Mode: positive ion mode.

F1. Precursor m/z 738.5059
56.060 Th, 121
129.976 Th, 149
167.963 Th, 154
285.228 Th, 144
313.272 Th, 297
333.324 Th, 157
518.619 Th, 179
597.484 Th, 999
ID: Level 3: PE 36:5 | C41H72NO8P | [M+H]+. Sum composition; the individual chains are not resolved.
Annotated peaks: 597.484 = C39H65O4+; 313.272 = C19H37O3+; 129.976 = C3NO5+

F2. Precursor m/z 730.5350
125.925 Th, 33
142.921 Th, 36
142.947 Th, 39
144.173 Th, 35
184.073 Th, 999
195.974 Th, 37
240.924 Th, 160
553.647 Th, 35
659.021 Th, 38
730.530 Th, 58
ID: Lipid: PC 32:2 (C40H76NO8P, [M+H]+). Sum composition; the individual chains are not resolved.
Annotated peaks: 730.530 = precursor; 184.073 = C5H15NO4P+

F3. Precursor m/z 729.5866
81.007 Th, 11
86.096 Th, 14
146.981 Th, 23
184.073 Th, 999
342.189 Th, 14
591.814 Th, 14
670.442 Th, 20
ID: Lipid SM 36:2;O2 (C41H81N2O6P, [M+H]+); chains and positions are not fixed. Estimated probability 0.99.
Annotated peaks: 184.073 = C5H15NO4P+

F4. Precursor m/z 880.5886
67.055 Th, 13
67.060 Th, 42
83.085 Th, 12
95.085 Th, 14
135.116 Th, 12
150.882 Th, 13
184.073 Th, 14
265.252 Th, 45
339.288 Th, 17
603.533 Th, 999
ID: phosphatidylinositol; PI 36:2; C45H83O13P; [M+NH4]+.
Annotated peaks: 603.533 = C39H71O4+; 265.252 = C18H33O+

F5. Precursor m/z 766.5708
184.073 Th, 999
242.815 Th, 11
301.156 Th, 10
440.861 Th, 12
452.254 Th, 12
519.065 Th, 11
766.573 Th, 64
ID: ether phosphatidylcholine; PC O-36:5; C44H80NO7P; [M+H]+. Only the total of carbons and double bonds is known.
Annotated peaks: 766.573 = precursor; 184.073 = C5H15NO4P+

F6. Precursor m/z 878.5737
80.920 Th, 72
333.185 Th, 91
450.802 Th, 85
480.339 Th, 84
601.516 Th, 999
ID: Level 3: PI 36:3 | C45H81O13P | [M+NH4]+. Sum composition; the individual chains are not resolved.
Annotated peaks: 601.516 = C39H69O4+

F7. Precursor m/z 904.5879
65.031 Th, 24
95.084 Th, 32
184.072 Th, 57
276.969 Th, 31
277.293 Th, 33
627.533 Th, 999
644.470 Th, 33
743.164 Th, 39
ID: phosphatidylinositol; PI 38:4; C47H83O13P; [M+NH4]+.
Annotated peaks: 627.533 = C41H71O4+

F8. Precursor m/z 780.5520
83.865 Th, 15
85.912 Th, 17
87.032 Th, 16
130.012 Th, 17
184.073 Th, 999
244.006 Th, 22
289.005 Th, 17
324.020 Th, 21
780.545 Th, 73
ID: Lipid: PC 36:5 (C44H78NO8P, [M+H]+).
Annotated peaks: 780.545 = precursor; 184.073 = C5H15NO4P+

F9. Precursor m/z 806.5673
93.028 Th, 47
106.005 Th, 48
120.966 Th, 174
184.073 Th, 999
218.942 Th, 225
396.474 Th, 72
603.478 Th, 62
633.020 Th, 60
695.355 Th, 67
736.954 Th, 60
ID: PC 38:6, C46H80NO8P, [M+H]+; phosphatidylcholine by its class-specific fragments.
Annotated peaks: 184.073 = C5H15NO4P+

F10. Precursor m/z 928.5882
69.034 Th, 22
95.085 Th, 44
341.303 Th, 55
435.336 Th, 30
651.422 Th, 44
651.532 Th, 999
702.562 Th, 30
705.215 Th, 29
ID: [M+NH4]+ of PI 40:6, C49H83O13P (rule-based lipid annotation). Sum composition; the individual chains are not resolved.
Annotated peaks: 651.422 = C33H64O10P+; 341.303 = C21H41O3+; 95.085 = C7H11+

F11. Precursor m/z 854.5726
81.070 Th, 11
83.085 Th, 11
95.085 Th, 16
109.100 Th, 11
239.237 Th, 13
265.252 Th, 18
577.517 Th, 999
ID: Lipid: PI 34:1 (C43H81O13P, [M+NH4]+).
Annotated peaks: 577.517 = C37H69O4+

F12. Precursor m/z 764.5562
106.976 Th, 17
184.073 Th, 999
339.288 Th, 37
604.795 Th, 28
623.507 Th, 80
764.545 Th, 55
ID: Level 3: PC O-36:6 | C44H78NO7P | [M+H]+.
Annotated peaks: 184.073 = C5H15NO4P+

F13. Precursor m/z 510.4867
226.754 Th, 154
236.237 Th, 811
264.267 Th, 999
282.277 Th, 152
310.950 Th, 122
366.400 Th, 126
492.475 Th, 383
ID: Cer 32:1;O2, C32H63NO3, [M+H]+; ceramide by its class-specific fragments.
Annotated peaks: 492.475 = C32H62NO2+ (H2O lost); 282.277 = C18H36NO+; 264.267 = C18H34N+; 236.237 = C16H30N+

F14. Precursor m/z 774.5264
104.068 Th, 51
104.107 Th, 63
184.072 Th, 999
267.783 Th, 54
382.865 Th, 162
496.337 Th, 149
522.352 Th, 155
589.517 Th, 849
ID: Level 3: PS 35:2 | C41H76NO10P | [M+H]+.
Annotated peaks: 589.517 = C38H69O4+; 522.352 = C26H53NO7P+; 496.337 = C24H51NO7P+

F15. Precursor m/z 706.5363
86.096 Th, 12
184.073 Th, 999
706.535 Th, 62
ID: Lipid PC 30:0 (C38H76NO8P, [M+H]+); chains and positions are not fixed. Estimated probability 0.90.
Annotated peaks: 706.535 = precursor; 184.073 = C5H15NO4P+

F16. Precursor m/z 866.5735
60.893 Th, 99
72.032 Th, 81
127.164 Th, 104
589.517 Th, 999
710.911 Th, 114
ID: phosphatidylinositol; PI 35:2; C44H81O13P; [M+NH4]+.
Annotated peaks: 589.517 = C38H69O4+

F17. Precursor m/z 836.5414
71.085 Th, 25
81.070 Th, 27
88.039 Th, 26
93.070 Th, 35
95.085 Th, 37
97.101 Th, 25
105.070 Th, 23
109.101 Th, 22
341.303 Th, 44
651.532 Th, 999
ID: phosphatidylserine; PS 40:6; C46H78NO10P; [M+H]+.
Annotated peaks: 341.303 = C21H41O3+

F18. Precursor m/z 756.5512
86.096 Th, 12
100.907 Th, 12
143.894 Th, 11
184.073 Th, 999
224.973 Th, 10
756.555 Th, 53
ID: Fragments are those of a phosphatidylcholine. Mass fits PC 34:3, C42H78NO8P, as [M+H]+.
Annotated peaks: 756.555 = precursor; 184.073 = C5H15NO4P+

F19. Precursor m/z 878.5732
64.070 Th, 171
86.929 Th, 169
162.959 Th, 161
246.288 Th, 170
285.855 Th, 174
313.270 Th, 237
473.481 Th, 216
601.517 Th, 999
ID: Level 3: PI 36:3 | C45H81O13P | [M+NH4]+.
Annotated peaks: 601.517 = C39H69O4+

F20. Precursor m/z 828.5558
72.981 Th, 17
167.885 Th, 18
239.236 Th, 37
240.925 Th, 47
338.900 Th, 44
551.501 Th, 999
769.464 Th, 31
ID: PI 32:0, C41H79O13P, [M+NH4]+; phosphatidylinositol by its class-specific fragments.
Annotated peaks: 551.501 = C35H67O4+

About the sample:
Species: Homo sapiens
Instrument: Thermo Q Exactive Orbitrap
Study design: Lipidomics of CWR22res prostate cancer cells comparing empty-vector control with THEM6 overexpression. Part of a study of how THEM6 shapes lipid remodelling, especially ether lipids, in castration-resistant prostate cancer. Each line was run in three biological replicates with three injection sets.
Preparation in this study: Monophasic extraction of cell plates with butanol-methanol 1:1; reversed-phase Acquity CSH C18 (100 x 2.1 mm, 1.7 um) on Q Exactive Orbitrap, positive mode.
Run details: extract: butanol-methanol 1:1; strain: CWR22res; genotype: empty vector control; material: prostate cancer cells
Dataset: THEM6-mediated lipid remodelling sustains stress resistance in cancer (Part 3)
